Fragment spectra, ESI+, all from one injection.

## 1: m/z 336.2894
1) pico 55.0544 intens. 24 C4H7+
2) pico 67.0542 intens. 17 C5H7+
3) pico 69.0698 intens. 22 C5H9+
4) pico 71.0855 intens. 34 C5H11+
5) pico 72.0442 intens. 21 C3H6NO+
6) pico 81.0697 intens. 33 C6H9+
7) pico 93.0695 intens. 25 C7H9+
8) pico 95.0853 intens. 23 C7H11+
9) pico 109.0647 intens. 10 C7H9O+
10) pico 109.1007 intens. 9 C8H13+
11) pico 165.1271 intens. 17 C11H17O+
12) pico 238.2159 intens. 16 C15H28NO+
13) pico 291.2305 intens. 24 C19H31O2+
14) pico 336.2893 intens. 100 precursor
Result: Composition C21H38NO2+; not identified further. CE 27.5.

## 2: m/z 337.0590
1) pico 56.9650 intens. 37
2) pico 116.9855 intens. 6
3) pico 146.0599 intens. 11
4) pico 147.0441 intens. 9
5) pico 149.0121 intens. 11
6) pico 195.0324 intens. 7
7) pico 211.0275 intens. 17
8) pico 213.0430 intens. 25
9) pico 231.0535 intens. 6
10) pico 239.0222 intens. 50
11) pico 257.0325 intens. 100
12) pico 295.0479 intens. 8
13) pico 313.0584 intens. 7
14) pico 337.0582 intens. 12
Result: Unknown. CE 27.5.

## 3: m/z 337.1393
1) pico 72.0807 intens. 14 C4H10N+
2) pico 91.0541 intens. 4 C7H7+
3) pico 119.0489 intens. 5 C8H7O+
4) pico 145.0284 intens. 5 C9H5O2+
5) pico 147.0440 intens. 7 C9H7O2+
6) pico 160.0151 intens. 7
7) pico 178.0258 intens. 7
8) pico 193.0489 intens. 5 C10H9O4+
9) pico 203.0334 intens. 4 C11H7O4+
10) pico 205.0492 intens. 11 C11H9O4+
11) pico 206.0209 intens. 5
12) pico 221.0440 intens. 100 C11H9O5+
13) pico 320.1118 intens. 6 C16H18NO6+
14) pico 337.1385 intens. 11 precursor
Result: C16H21N2O6+; most likely C16H20N2O6 as [M+H]+. No structure assigned. CE 27.5.

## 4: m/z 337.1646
1) pico 72.0807 intens. 40
2) pico 79.0541 intens. 37 C6H7+
3) pico 81.0698 intens. 19 C6H9+
4) pico 91.0540 intens. 82 C7H7+
5) pico 93.0698 intens. 21 C7H9+
6) pico 95.0490 intens. 23 C6H7O+
7) pico 105.0697 intens. 66 C8H9+
8) pico 107.0491 intens. 20 C7H7O+
9) pico 117.0695 intens. 23 C9H9+
10) pico 119.0490 intens. 48 C8H7O+
11) pico 119.0854 intens. 26 C9H11+
12) pico 131.0854 intens. 30 C10H11+
13) pico 133.1009 intens. 43 C10H13+
14) pico 147.0439 intens. 100 C9H7O2+
Result: Composition C18H25O6+; not identified further. CE 27.5.

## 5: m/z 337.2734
1) pico 55.0545 intens. 51 C4H7+
2) pico 57.0337 intens. 29 C3H5O+
3) pico 67.0543 intens. 96 C5H7+
4) pico 69.0699 intens. 49 C5H9+
5) pico 79.0541 intens. 25 C6H7+
6) pico 81.0698 intens. 96 C6H9+
7) pico 83.0854 intens. 21 C6H11+
8) pico 91.0544 intens. 15 C7H7+
9) pico 93.0698 intens. 21 C7H9+
10) pico 95.0853 intens. 62 C7H11+
11) pico 105.0698 intens. 12 C8H9+
12) pico 107.0854 intens. 10 C8H11+
13) pico 109.1011 intens. 19 C8H13+
14) pico 337.2730 intens. 100 precursor
Result: Composition C21H37O3+; not identified further. CE 27.5.

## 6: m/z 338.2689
1) pico 55.0545 intens. 15 C4H7+
2) pico 57.0701 intens. 16 C4H9+
3) pico 67.0543 intens. 100 C5H7+
4) pico 69.0699 intens. 19 C5H9+
5) pico 76.0391 intens. 97 C2H6NO2+
6) pico 79.0541 intens. 39 C6H7+
7) pico 81.0697 intens. 78 C6H9+
8) pico 93.0696 intens. 44 C7H9+
9) pico 95.0854 intens. 85 C7H11+
10) pico 98.9754 intens. 18
11) pico 116.9857 intens. 44
12) pico 134.9964 intens. 36
13) pico 274.9761 intens. 29
14) pico 292.9853 intens. 36
Result: C20H35NO3, [M+H]+: FA 18:2 amide of glycine or an isomer (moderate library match). Class: N-acyl amide. CE 27.5.

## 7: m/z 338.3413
1) pico 55.0544 intens. 2 C4H7+
2) pico 57.0701 intens. 5 C4H9+
3) pico 69.0699 intens. 1
4) pico 70.0650 intens. 2 C4H8N+
5) pico 71.0854 intens. 2 C5H11+
6) pico 72.0807 intens. 38 C4H10N+
7) pico 85.1010 intens. 1
8) pico 98.0598 intens. 2 C5H8NO+
9) pico 126.0906 intens. 1 C7H12NO+
10) pico 128.1066 intens. 2 C7H14NO+
11) pico 131.0255 intens. 1
12) pico 142.1226 intens. 3 C8H16NO+
13) pico 156.1387 intens. 1 C9H18NO+
14) pico 338.3409 intens. 100 precursor
Result: C22H44NO+; most likely C22H43NO as [M+H]+. No structure assigned. CE 27.5.

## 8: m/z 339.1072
1) pico 89.0383 intens. 7 C7H5+
2) pico 98.9752 intens. 9
3) pico 116.9856 intens. 11
4) pico 117.0332 intens. 27 C8H5O+
5) pico 119.0489 intens. 5 C8H7O+
6) pico 130.0649 intens. 10
7) pico 134.9962 intens. 10
8) pico 145.0282 intens. 75 C9H5O2+
9) pico 146.0600 intens. 11
10) pico 147.0439 intens. 9 C9H7O2+
11) pico 149.0597 intens. 12 C9H9O2+
12) pico 177.0543 intens. 100 C10H9O3+
13) pico 274.9747 intens. 7
14) pico 292.9847 intens. 9
Result: Composition C16H19O8+; not identified further. Likely class: Cinnamic acids and derivatives. CE 27.5.

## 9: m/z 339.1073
1) pico 70.0650 intens. 5
2) pico 89.0383 intens. 11 C7H5+
3) pico 91.0540 intens. 6
4) pico 97.0283 intens. 8
5) pico 99.0439 intens. 5
6) pico 117.0332 intens. 34 C8H5O+
7) pico 119.0490 intens. 14 C8H7O+
8) pico 130.0649 intens. 29
9) pico 131.0684 intens. 13
10) pico 145.0282 intens. 87 C9H5O2+
11) pico 147.0438 intens. 30 C9H7O2+
12) pico 149.0597 intens. 12 C9H9O2+
13) pico 177.0543 intens. 100 C10H9O3+
14) pico 339.1071 intens. 8 precursor
Result: Level 3: related to the [M+H]+ ion of 4-Feruloylquinic acid, COc1cc(C=CC(=O)OC2C(O)CC(O)(C(=O)O)CC2O)ccc1O, with -CH2O (-30.0106 Da). Ion C16H19O8+, neutral C16H18O8. The link is tentative. CE 27.5.

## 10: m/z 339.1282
1) pico 55.0180 intens. 6 C3H3O+
2) pico 57.0337 intens. 12 C3H5O+
3) pico 61.0285 intens. 7 C2H5O2+
4) pico 69.0334 intens. 58 C4H5O+
5) pico 73.0646 intens. 10 C4H9O+
6) pico 81.0333 intens. 28 C5H5O+
7) pico 85.0282 intens. 100 C4H5O2+
8) pico 87.0074 intens. 65 C3H3O3+
9) pico 97.0281 intens. 25 C5H5O2+
10) pico 99.0438 intens. 12 C5H7O2+
11) pico 105.0180 intens. 37 C3H5O4+
12) pico 109.0282 intens. 23 C6H5O2+
13) pico 127.0387 intens. 48 C6H7O3+
14) pico 231.0497 intens. 10
Result: C13H23O10+; most likely C13H22O10 as [M+H]+. No structure assigned. CE 27.5.

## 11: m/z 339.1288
1) pico 57.0337 intens. 9 C3H5O+
2) pico 61.0286 intens. 9 C2H5O2+
3) pico 69.0335 intens. 55 C4H5O+
4) pico 73.0647 intens. 10 C4H9O+
5) pico 81.0334 intens. 30 C5H5O+
6) pico 85.0283 intens. 100 C4H5O2+
7) pico 87.0076 intens. 61 C3H3O3+
8) pico 97.0283 intens. 20 C5H5O2+
9) pico 99.0438 intens. 12 C5H7O2+
10) pico 105.0181 intens. 36 C3H5O4+
11) pico 109.0283 intens. 19 C6H5O2+
12) pico 127.0388 intens. 45 C6H7O3+
13) pico 145.0492 intens. 8 C6H9O4+
14) pico 231.0492 intens. 9
Result: C13H23O10+; most likely C13H22O10 as [M+H]+. No structure assigned. CE 27.5.

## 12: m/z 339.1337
1) pico 98.9750 intens. 7
2) pico 116.9856 intens. 10
3) pico 117.0332 intens. 5 C8H5O+
4) pico 119.0490 intens. 7 C8H7O+
5) pico 123.0437 intens. 5 C7H7O2+
6) pico 130.0649 intens. 100 C9H8N+
7) pico 134.9962 intens. 11
8) pico 136.0755 intens. 20 C8H10NO+
9) pico 145.0280 intens. 11 C9H5O2+
10) pico 165.0545 intens. 6 C9H9O3+
11) pico 177.0542 intens. 10 C10H9O3+
12) pico 182.0809 intens. 7 C9H12NO3+
13) pico 274.9743 intens. 8
14) pico 292.9850 intens. 10
Result: C19H19N2O4+; most likely C19H18N2O4 as [M+H]+. No structure assigned. CE 27.5.
Possible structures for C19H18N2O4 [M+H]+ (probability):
N-(1H-indol-3-ylacetyl)tyrosine, O=C(Cc1c[nH]c2ccccc12)NC(Cc1ccc(O)cc1)C(=O)O, p=0.19
other, p=0.81

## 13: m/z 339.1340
1) pico 91.0541 intens. 12 C7H7+
2) pico 98.9751 intens. 4
3) pico 116.9860 intens. 6
4) pico 117.0333 intens. 7 C8H5O+
5) pico 119.0490 intens. 34 C8H7O+
6) pico 134.9962 intens. 5
7) pico 145.0282 intens. 13 C9H5O2+
8) pico 146.0600 intens. 22 C9H8NO+
9) pico 147.0439 intens. 100 C9H7O2+
10) pico 158.0598 intens. 11 C10H8NO+
11) pico 175.0863 intens. 6 C10H11N2O+
12) pico 177.0544 intens. 14 C10H9O3+
13) pico 193.0972 intens. 3
14) pico 292.9855 intens. 5
Result: Formula C19H18N2O4 ([M+H]+), rings plus double bonds: 12. No structure assigned. CE 27.5.

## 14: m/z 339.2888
1) pico 55.0545 intens. 85 C4H7+
2) pico 57.0337 intens. 49 C3H5O+
3) pico 57.0700 intens. 38 C4H9+
4) pico 67.0542 intens. 54 C5H7+
5) pico 69.0698 intens. 97 C5H9+
6) pico 81.0697 intens. 48 C6H9+
7) pico 83.0853 intens. 53 C6H11+
8) pico 93.0697 intens. 30 C7H9+
9) pico 95.0853 intens. 48 C7H11+
10) pico 98.9750 intens. 35
11) pico 116.9857 intens. 38
12) pico 134.9960 intens. 32
13) pico 292.9850 intens. 29
14) pico 339.2885 intens. 100 precursor
Result: Composition C21H39O3+; not identified further. Likely class: Glycerolipids. CE 27.5.

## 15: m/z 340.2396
1) pico 67.0543 intens. 6
2) pico 72.0443 intens. 6
3) pico 105.0697 intens. 5 C8H9+
4) pico 119.0854 intens. 11 C9H11+
5) pico 121.0646 intens. 40 C8H9O+
6) pico 133.1010 intens. 11 C10H13+
7) pico 135.0804 intens. 6 C9H11O+
8) pico 137.0960 intens. 10 C9H13O+
9) pico 149.0960 intens. 100 C10H13O+
10) pico 161.0958 intens. 42 C11H13O+
11) pico 164.1194 intens. 29 C11H16O+•
12) pico 177.1271 intens. 68 C12H17O+
13) pico 284.1767 intens. 19 C19H24O2+•
14) pico 340.2357 intens. 18 precursor
Result: C23H32O2, seen as [M]+. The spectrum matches 2,2`-Methylenebis(6-tert-butyl-p-cresol), Cc1cc(Cc2cc(C)cc(C(C)(C)C)c2O)c(O)c(C(C)(C)C)c1 (MSI level 2). Class: Benzene and substituted derivatives. CE 27.5.

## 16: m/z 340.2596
1) pico 55.0545 intens. 41 C4H7+
2) pico 58.0290 intens. 30 C2H4NO+
3) pico 83.0854 intens. 27 C6H11+
4) pico 84.0443 intens. 18 C4H6NO+
5) pico 100.1119 intens. 82 C6H14N+
6) pico 114.0913 intens. 100 C6H12NO+
7) pico 130.0495 intens. 20 C5H8NO3+
8) pico 142.0862 intens. 47 C7H12NO2+
9) pico 146.0316 intens. 17
10) pico 178.0580 intens. 19
11) pico 182.1536 intens. 53 C11H20NO+
12) pico 199.1801 intens. 18 C11H23N2O+
13) pico 309.2182 intens. 15
14) pico 340.2590 intens. 46 precursor
Result: Tentative composition C18H34N3O3+. CE 27.5.
Possible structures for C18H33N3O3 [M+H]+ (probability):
O=C1CCCCCNC(=O)CCCCCNC(=O)CCCCCN1, p=0.22
6-(2,7-dioxo-1,8-diazacyclotetradec-1-yl)hexanamide, NC(=O)CCCCCN1CCCCCCNC(=O)CCCCC1=O, p=0.06
other, p=0.72

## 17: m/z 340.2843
1) pico 55.0544 intens. 21 C4H7+
2) pico 58.0290 intens. 17 C2H4NO+
3) pico 67.0543 intens. 41 C5H7+
4) pico 69.0699 intens. 45 C5H9+
5) pico 70.0651 intens. 100 C4H8N+
6) pico 81.0697 intens. 45 C6H9+
7) pico 82.0648 intens. 19 C5H8N+
8) pico 84.0442 intens. 19 C4H6NO+
9) pico 93.0697 intens. 16 C7H9+
10) pico 95.0853 intens. 41 C7H11+
11) pico 168.1745 intens. 69 C11H22N+
12) pico 180.1378 intens. 19 C11H18NO+
13) pico 198.1484 intens. 61 C11H20NO2+
14) pico 340.2840 intens. 48 precursor
Result: Composition C20H38NO3+; not identified further. CE 27.5.

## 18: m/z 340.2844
1) pico 55.0545 intens. 18 C4H7+
2) pico 67.0543 intens. 20 C5H7+
3) pico 69.0699 intens. 21 C5H9+
4) pico 71.0855 intens. 38 C5H11+
5) pico 81.0698 intens. 24 C6H9+
6) pico 93.0697 intens. 23 C7H9+
7) pico 95.0853 intens. 24 C7H11+
8) pico 99.0803 intens. 20 C6H11O+
9) pico 109.0648 intens. 17 C7H9O+
10) pico 116.9857 intens. 20
11) pico 134.9965 intens. 25
12) pico 165.1274 intens. 21 C11H17O+
13) pico 291.2336 intens. 30
14) pico 322.2731 intens. 100 C20H36NO2+
Result: Composition C20H38NO3+; not identified further. CE 27.5.

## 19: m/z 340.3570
1) pico 55.0544 intens. 2
2) pico 57.0701 intens. 18 C4H9+
3) pico 69.0698 intens. 2 C5H9+
4) pico 71.0853 intens. 6 C5H11+
5) pico 74.0597 intens. 5 C3H8NO+
6) pico 83.0851 intens. 4 C6H11+
7) pico 88.0755 intens. 16 C4H10NO+
8) pico 95.0850 intens. 1
9) pico 97.1015 intens. 1
10) pico 102.0912 intens. 9 C5H12NO+
11) pico 108.9461 intens. 1
12) pico 116.1069 intens. 1
13) pico 284.2941 intens. 45 C18H38NO+
14) pico 340.3567 intens. 100 precursor
Result: C22H46NO+; most likely C22H45NO as [M+H]+. No structure assigned. CE 27.5.

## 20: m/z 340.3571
1) pico 55.0541 intens. 1
2) pico 57.0701 intens. 11 C4H9+
3) pico 66.9621 intens. 1
4) pico 71.0855 intens. 4 C5H11+
5) pico 72.0444 intens. 1
6) pico 72.0806 intens. 1
7) pico 74.0963 intens. 46 C4H12N+
8) pico 100.0755 intens. 2
9) pico 106.9327 intens. 1
10) pico 130.1223 intens. 1
11) pico 133.8298 intens. 1
12) pico 144.1380 intens. 1
13) pico 340.3567 intens. 100 precursor
Result: C22H46NO+; most likely C22H45NO as [M+H]+. No structure assigned. CE 27.5.
Possible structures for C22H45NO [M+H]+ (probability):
N,N-diethyloctadecanamide, CCCCCCCCCCCCCCCCCC(=O)N(CC)CC, p=0.49
other, p=0.51

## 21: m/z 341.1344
1) pico 57.0337 intens. 4 C3H5O+
2) pico 69.0335 intens. 20 C4H5O+
3) pico 71.0492 intens. 5 C4H7O+
4) pico 81.0334 intens. 20 C5H5O+
5) pico 99.0439 intens. 6 C5H7O2+
6) pico 106.0650 intens. 6 C7H8N+
7) pico 133.0759 intens. 12 C8H9N2+
8) pico 161.0703 intens. 5 C9H9N2O+
9) pico 163.0863 intens. 8 C9H11N2O+
10) pico 189.0657 intens. 22 C10H9N2O2+
11) pico 191.0812 intens. 8 C10H11N2O2+
12) pico 207.0763 intens. 100 C10H11N2O3+
13) pico 323.1230 intens. 28 C15H19N2O6+
14) pico 341.1341 intens. 20 precursor
Result: C15H21N2O7+; most likely C15H20N2O7 as [M+H]+. No structure assigned. CE 27.5.

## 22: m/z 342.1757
1) pico 57.0337 intens. 12 C3H5O+
2) pico 61.0286 intens. 4 C2H5O2+
3) pico 69.0335 intens. 6 C4H5O+
4) pico 71.0490 intens. 4
5) pico 71.0855 intens. 5 C5H11+
6) pico 81.0697 intens. 8 C6H9+
7) pico 85.0283 intens. 25 C4H5O2+
8) pico 97.0284 intens. 6 C5H5O2+
9) pico 99.0803 intens. 22 C6H11O+
10) pico 109.0645 intens. 6 C7H9O+
11) pico 117.0908 intens. 100 C6H13O2+
12) pico 127.0390 intens. 3
13) pico 127.0751 intens. 7 C7H11O2+
14) pico 163.0963 intens. 12 C7H15O4+
Result: C13H28NO9+; most likely C13H24O9 as [M+NH4]+. No structure assigned. Likely class: Fatty Acyls. CE 27.5.

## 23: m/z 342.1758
1) pico 57.0338 intens. 6 C3H5O+
2) pico 61.0284 intens. 5 C2H5O2+
3) pico 69.0335 intens. 11 C4H5O+
4) pico 70.0650 intens. 7
5) pico 71.0854 intens. 7 C5H11+
6) pico 73.0647 intens. 62 C4H9O+
7) pico 81.0696 intens. 8 C6H9+
8) pico 85.0282 intens. 33 C4H5O2+
9) pico 97.0282 intens. 9 C5H5O2+
10) pico 99.0801 intens. 10 C6H11O+
11) pico 117.0907 intens. 100 C6H13O2+
12) pico 127.0749 intens. 6 C7H11O2+
13) pico 147.0441 intens. 7 C9H7O2+
14) pico 163.0962 intens. 12 C7H15O4+
Result: C13H28NO9+; most likely C13H24O9 as [M+NH4]+. No structure assigned. CE 27.5.

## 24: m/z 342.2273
1) pico 57.0336 intens. 26 C3H5O+
2) pico 81.0334 intens. 63 C5H5O+
3) pico 93.0698 intens. 28 C7H9+
4) pico 95.0489 intens. 33 C6H7O+
5) pico 95.0852 intens. 26 C7H11+
6) pico 98.9751 intens. 26
7) pico 107.0490 intens. 100 C7H7O+
8) pico 116.9855 intens. 57
9) pico 121.0648 intens. 32 C8H9O+
10) pico 134.9963 intens. 51
11) pico 165.0906 intens. 26 C10H13O2+
12) pico 235.1324 intens. 34
13) pico 289.1788 intens. 34 C18H25O3+
14) pico 296.9777 intens. 27
Result: C18H32NO5+; most likely C18H28O5 as [M+NH4]+. No structure assigned. CE 27.5.

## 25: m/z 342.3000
1) pico 55.0546 intens. 1 C4H7+
2) pico 57.0701 intens. 10 C4H9+
3) pico 67.0542 intens. 1 C5H7+
4) pico 69.0336 intens. 5 C4H5O+
5) pico 71.0856 intens. 5 C5H11+
6) pico 81.0696 intens. 1 C6H9+
7) pico 85.1010 intens. 1 C6H13+
8) pico 86.0599 intens. 100 C4H8NO+
9) pico 87.0439 intens. 19 C4H7O2+
10) pico 95.0854 intens. 3 C7H11+
11) pico 104.0703 intens. 12 C4H10NO2+
12) pico 342.2988 intens. 4 precursor
Result: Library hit: GABA-C16:0; C20H39NO3; [M+H]+; C(CCCC)CCCCCCCCCCC(=O)NCCCC(=O)O. Could also be N-Stearoylglycine. CE 27.5.

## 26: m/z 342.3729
1) pico 57.0701 intens. 16 C4H9+
2) pico 58.0653 intens. 1 C3H8N+
3) pico 62.0601 intens. 4 C2H8NO+
4) pico 69.0334 intens. 2
5) pico 71.0855 intens. 7 C5H11+
6) pico 85.0281 intens. 1
7) pico 91.0540 intens. 2
8) pico 145.0494 intens. 1
9) pico 156.1746 intens. 2 C10H22N+
10) pico 174.1850 intens. 7 C10H24NO+
11) pico 212.2374 intens. 1 C14H30N+
12) pico 230.2486 intens. 6
13) pico 324.3615 intens. 2 C22H46N+
14) pico 342.3724 intens. 100 precursor
Result: C22H48NO+; most likely C22H47NO as [M+H]+. No structure assigned. Likely class: Organonitrogen compounds. CE 27.5.
Possible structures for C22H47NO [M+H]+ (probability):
CCCCCCCCCCCCN(CCO)CCCCCCCC (in silico), p=0.11
other, p=0.89

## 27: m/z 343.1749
1) pico 73.0284 intens. 14 C3H5O2+
2) pico 79.0541 intens. 14 C6H7+
3) pico 81.0697 intens. 7 C6H9+
4) pico 91.0541 intens. 39 C7H7+
5) pico 93.0696 intens. 10 C7H9+
6) pico 95.0489 intens. 9 C6H7O+
7) pico 105.0697 intens. 45 C8H9+
8) pico 119.0854 intens. 10 C9H11+
9) pico 125.0595 intens. 7 C7H9O2+
10) pico 131.0853 intens. 16 C10H11+
11) pico 133.1009 intens. 100 C10H13+
12) pico 145.1010 intens. 6 C11H13+
13) pico 147.1167 intens. 7 C11H15+
14) pico 193.1218 intens. 16 C12H17O2+
Result: Composition C17H27O7+; not identified further. CE 27.5.

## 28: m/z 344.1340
1) pico 61.0285 intens. 6 C2H5O2+
2) pico 69.0335 intens. 12 C4H5O+
3) pico 70.0651 intens. 4 C4H8N+
4) pico 81.0333 intens. 5 C5H5O+
5) pico 85.0283 intens. 27 C4H5O2+
6) pico 91.0540 intens. 15 C7H7+
7) pico 97.0282 intens. 9 C5H5O2+
8) pico 119.0490 intens. 60 C8H7O+
9) pico 123.0439 intens. 5 C7H7O2+
10) pico 127.0387 intens. 4 C6H7O3+
11) pico 136.0756 intens. 100 C8H10NO+
12) pico 147.0440 intens. 4 C9H7O2+
13) pico 165.0545 intens. 8 C9H9O3+
14) pico 182.0810 intens. 56 C9H12NO3+
Result: Composition C15H22NO8+; not identified further. Likely class: Carboxylic acids and derivatives. CE 27.5.

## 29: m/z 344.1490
1) pico 79.0542 intens. 2
2) pico 89.0384 intens. 13
3) pico 91.0540 intens. 20
4) pico 95.0485 intens. 2 C6H7O+
5) pico 117.0333 intens. 42 C8H5O+
6) pico 119.0489 intens. 10 C8H7O+
7) pico 134.0358 intens. 2
8) pico 135.0438 intens. 5 C8H7O2+
9) pico 145.0282 intens. 95 C9H5O2+
10) pico 149.0593 intens. 15 C9H9O2+
11) pico 151.0755 intens. 12 C9H11O2+
12) pico 177.0543 intens. 100 C10H9O3+
13) pico 304.8248 intens. 2
14) pico 344.1481 intens. 3 precursor
Result: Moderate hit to n-feruloyl-3-methoxytyramine, C(O)(C=Cc1ccc(O)c(OC)c1)=NCCc1ccc(O)c(OC)c1; C19H21NO5 as [M+H]+. The formula is firmer than the structure. CE 27.5.

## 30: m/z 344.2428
1) pico 55.0545 intens. 60 C4H7+
2) pico 57.0337 intens. 36 C3H5O+
3) pico 67.0543 intens. 100 C5H7+
4) pico 69.0699 intens. 57 C5H9+
5) pico 79.0541 intens. 80 C6H7+
6) pico 81.0698 intens. 68 C6H9+
7) pico 83.0490 intens. 71 C5H7O+
8) pico 91.0540 intens. 52 C7H7+
9) pico 93.0697 intens. 56 C7H9+
10) pico 95.0489 intens. 32 C6H7O+
11) pico 95.0853 intens. 40 C7H11+
12) pico 107.0853 intens. 34 C8H11+
13) pico 109.0647 intens. 48 C7H9O+
14) pico 109.1011 intens. 49 C8H13+
Result: C18H34NO5+; most likely C18H30O5 as [M+NH4]+. No structure assigned. CE 27.5.

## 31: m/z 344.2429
1) pico 55.0546 intens. 63 C4H7+
2) pico 57.0338 intens. 38 C3H5O+
3) pico 67.0543 intens. 100 C5H7+
4) pico 69.0699 intens. 48 C5H9+
5) pico 79.0541 intens. 94 C6H7+
6) pico 81.0698 intens. 64 C6H9+
7) pico 91.0540 intens. 71 C7H7+
8) pico 93.0698 intens. 63 C7H9+
9) pico 95.0490 intens. 58 C6H7O+
10) pico 95.0856 intens. 44 C7H11+
11) pico 107.0853 intens. 45 C8H11+
12) pico 119.0854 intens. 46 C9H11+
13) pico 273.1844 intens. 38 C18H25O2+
14) pico 291.1946 intens. 56 C18H27O3+
Result: C18H34NO5+; most likely C18H30O5 as [M+NH4]+. No structure assigned. CE 27.5.

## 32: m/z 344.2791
1) pico 55.0545 intens. 51 C4H7+
2) pico 67.0543 intens. 91 C5H7+
3) pico 69.0700 intens. 61 C5H9+
4) pico 71.0854 intens. 21 C5H11+
5) pico 79.0541 intens. 74 C6H7+
6) pico 81.0697 intens. 86 C6H9+
7) pico 91.0541 intens. 43 C7H7+
8) pico 93.0697 intens. 96 C7H9+
9) pico 95.0854 intens. 100 C7H11+
10) pico 105.0697 intens. 34 C8H9+
11) pico 107.0855 intens. 36 C8H11+
12) pico 119.0856 intens. 22 C9H11+
13) pico 121.1009 intens. 52 C9H13+
14) pico 277.2162 intens. 34 C18H29O2+
Result: Composition C19H38NO4+; not identified further. CE 27.5.

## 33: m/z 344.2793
1) pico 55.0546 intens. 44 C4H7+
2) pico 67.0543 intens. 93 C5H7+
3) pico 69.0699 intens. 48 C5H9+
4) pico 79.0540 intens. 53 C6H7+
5) pico 81.0334 intens. 45 C5H5O+
6) pico 81.0698 intens. 58 C6H9+
7) pico 93.0697 intens. 83 C7H9+
8) pico 95.0491 intens. 38 C6H7O+
9) pico 95.0853 intens. 50 C7H11+
10) pico 109.1010 intens. 37 C8H13+
11) pico 121.1009 intens. 29 C9H13+
12) pico 137.0960 intens. 30 C9H13O+
13) pico 277.2158 intens. 100 C18H29O2+
14) pico 295.2263 intens. 91 C18H31O3+
Result: Composition C19H38NO4+; not identified further. Likely class: Fatty Acyls. CE 27.5.

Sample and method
Species named by the depositors: Zea mays
Acquired on: Q Exactive
Title: Reference metabolome of Zea mays, several tissues, redundant spectra removed
